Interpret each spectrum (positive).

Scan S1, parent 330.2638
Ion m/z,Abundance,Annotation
83.086,21.1,C6H11+
95.086,29.2,C7H11+
107.086,13.9,C8H11+
109.101,100.0,C8H13+
115.076,13.3,C6H11O2+
121.101,11.9,
123.117,35.6,C9H15+
125.096,18.1,C8H13O+
127.112,11.7,C8H15O+
135.117,15.5,C10H15+
137.132,16.5,C10H17+
143.107,21.3,C8H15O2+
149.132,20.7,C11H17+
151.148,22.2,C11H19+
171.102,18.0,C9H15O3+
191.179,12.8,
207.211,12.4,C15H27+
231.211,34.3,C17H27+ (CH9NO4 lost)
249.221,15.7,
267.232,15.7,
295.227,24.0,
313.237,19.2,
Annotation: C18H36NO4+; most likely C18H32O4 as [M+NH4]+. No structure assigned. Confidence 0.98. RT = 9.6 min

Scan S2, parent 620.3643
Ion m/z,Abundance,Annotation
79.055,3.5,
81.070,3.2,
83.086,5.8,C6H11+
97.065,3.4,
97.102,30.2,C7H13+
107.086,8.9,C8H11+
109.102,2.9,
111.081,2.7,
125.096,42.0,C8H13O+
135.081,5.1,C9H11O+
143.107,3.4,
153.091,15.6,C9H13O2+
171.102,20.3,C9H15O3+
189.112,38.8,C9H17O4+
227.128,100.0,C12H19O4+
245.138,11.2,C12H21O5+
379.211,8.8,
397.222,54.5,
415.233,66.5,
549.306,8.3,C30H45O9+ (H9NO3 lost)
567.316,17.8,
585.327,15.6,C30H49O11+ (H2O + NH3 lost)
Annotation: Best ion formula, uncertain: C30H54NO12+. RT = 9.6 min

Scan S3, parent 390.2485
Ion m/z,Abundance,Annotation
81.071,9.3,C6H9+
83.086,8.3,C6H11+
85.065,8.2,C5H9O+
93.070,8.3,C7H9+
95.050,7.6,C6H7O+
95.086,11.1,C7H11+
97.065,32.9,C6H9O+
99.045,25.2,C5H7O2+
99.081,12.7,C6H11O+
101.060,14.8,C5H9O2+
107.086,10.3,C8H11+
109.065,10.7,C7H9O+
109.101,13.5,C8H13+
111.081,25.2,C7H11O+
113.060,100.0,C6H9O2+
115.076,9.5,C6H11O2+
121.101,10.7,
123.081,19.3,
123.117,7.9,C9H15+
125.096,13.4,C8H13O+
127.075,11.0,C7H11O2+
153.091,10.0,C9H13O2+
Annotation: C19H36NO7+; most likely C19H32O7 as [M+NH4]+. No structure assigned. Confidence 0.90. RT = 9.6 min

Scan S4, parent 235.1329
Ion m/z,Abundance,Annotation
107.086,8.2,C8H11+
109.065,7.3,C7H9O+
119.086,15.3,C9H11+
121.102,7.0,
123.081,12.1,
133.101,13.5,C10H13+
147.081,6.8,C10H11O+ (C4H8O2 lost)
147.117,12.8,C11H15+ (C3H4O3 lost)
157.102,9.0,C12H13+ (C2H6O3 lost)
159.117,6.6,C12H15+ (C2H4O3 lost)
161.060,9.0,C10H9O2+ (C4H10O lost)
161.096,8.7,C11H13O+ (C3H6O2 lost)
161.133,7.6,C12H17+ (C2H2O3 lost)
175.076,6.7,C11H11O2+ (C3H8O lost)
175.112,32.2,C12H15O+ (C2H4O2 lost)
175.148,8.0,
177.127,7.1,C12H17O+ (C2H2O2 lost)
179.070,7.3,C10H11O3+ (C4H8 lost)
189.128,9.7,C13H17O+ (CH2O2 lost)
203.107,8.2,C13H15O2+ (CH4O lost)
217.123,12.4,C14H17O2+ (H2O lost)
235.133,100.0,C14H19O3+ (precursor)
Annotation: Composition C14H19O3+; not identified further. Confidence 1.00. RT = 9.6 min

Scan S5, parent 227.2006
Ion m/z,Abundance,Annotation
81.071,23.2,C6H9+
83.086,28.8,C6H11+
85.065,16.0,C5H9O+
93.070,19.7,C7H9+
95.050,10.0,C6H7O+
95.086,100.0,C7H11+
97.102,13.1,C7H13+
99.081,11.2,C6H11O+
107.086,44.5,C8H11+
109.102,95.1,C8H13+
111.081,13.4,C7H11O+
121.101,69.6,
123.081,14.2,
123.117,45.9,C9H15+
135.117,53.5,
139.112,12.2,C9H15O+ (C5H12O lost)
149.133,56.7,C11H17+ (C3H10O2 lost)
151.148,79.0,C11H19+ (C3H8O2 lost)
153.127,11.3,C10H17O+ (C4H10O lost)
185.046,9.6,
191.180,67.2,C14H23+ (2 H2O lost)
227.201,10.2,C14H27O2+ (precursor)
Annotation: Composition C14H27O2+; not identified further. Confidence 1.00. RT = 9.7 min

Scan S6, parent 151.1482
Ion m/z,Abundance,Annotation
79.055,1.9,
81.070,23.6,C6H9+ (C5H10 lost)
83.086,2.0,
93.070,2.6,
95.086,100.0,C7H11+ (C4H8 lost)
107.086,1.5,
109.065,1.1,
109.102,79.3,C8H13+ (C3H6 lost)
123.081,1.0,
123.117,4.3,C9H15+ (C2H4 lost)
151.148,31.1,C11H19+ (precursor)
Annotation: Composition C11H19+; not identified further. Confidence 1.00. RT = 9.7 min

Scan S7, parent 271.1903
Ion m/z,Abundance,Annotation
81.070,4.9,C6H9+
83.086,6.0,C6H11+
95.086,11.0,C7H11+
97.065,9.2,C6H9O+
105.070,4.0,C8H9+
107.086,7.4,C8H11+
109.102,7.6,C8H13+
111.081,5.0,C7H11O+
119.086,15.6,C9H11+
121.101,9.8,
123.081,3.8,
133.101,25.8,C10H13+
135.117,25.7,C10H15+
137.096,6.3,
149.133,5.2,C11H17+
151.148,5.9,C11H19+
161.133,4.0,C12H17+
175.148,91.9,C13H19+ (C2H8O4 lost)
193.159,100.0,C13H21O+ (C2H6O3 lost)
203.143,12.1,C14H19O+ (CH8O3 lost)
221.154,84.9,C14H21O2+ (CH6O2 lost)
257.175,31.7,C14H25O4+ (CH2 lost)
Annotation: C15H27O4+; most likely C15H26O4 as [M+H]+. No structure assigned. Confidence 0.95. RT = 9.6 min

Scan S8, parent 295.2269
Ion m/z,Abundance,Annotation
83.086,42.0,C6H11+
97.102,23.2,C7H13+
101.024,45.7,C4H5O3+
109.102,34.6,C8H13+
119.086,21.3,C9H11+
123.044,21.7,C7H7O2+
123.081,22.5,
133.101,40.7,C10H13+
137.060,43.0,C8H9O2+
147.117,18.9,C11H15+
151.112,19.4,C10H15O+
153.055,31.1,C8H9O3+
165.055,47.0,
175.112,44.5,
179.107,44.4,C11H15O2+
183.065,31.8,
193.122,100.0,C12H17O2+
211.133,19.6,C12H19O3+ (C6H12 lost)
221.117,68.4,
239.128,49.0,
249.185,26.9,C16H25O2+ (C2H6O lost)
267.195,70.0,C16H27O3+ (C2H4 lost)
Annotation: Composition C18H31O3+; not identified further. Confidence 0.98. RT = 9.7 min

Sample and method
Source given for the study: environmental samples
Acquired on: Q Exactive
Study design: Dissolved organic matter from seawater collected during a student cruise in the California Current Ecosystem was extracted on PPL cartridges and profiled by LC-MS.
Material: seawater dissolved organic matter
Setting: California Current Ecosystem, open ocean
Extract: solid-phase extraction, PPL cartridge
Study: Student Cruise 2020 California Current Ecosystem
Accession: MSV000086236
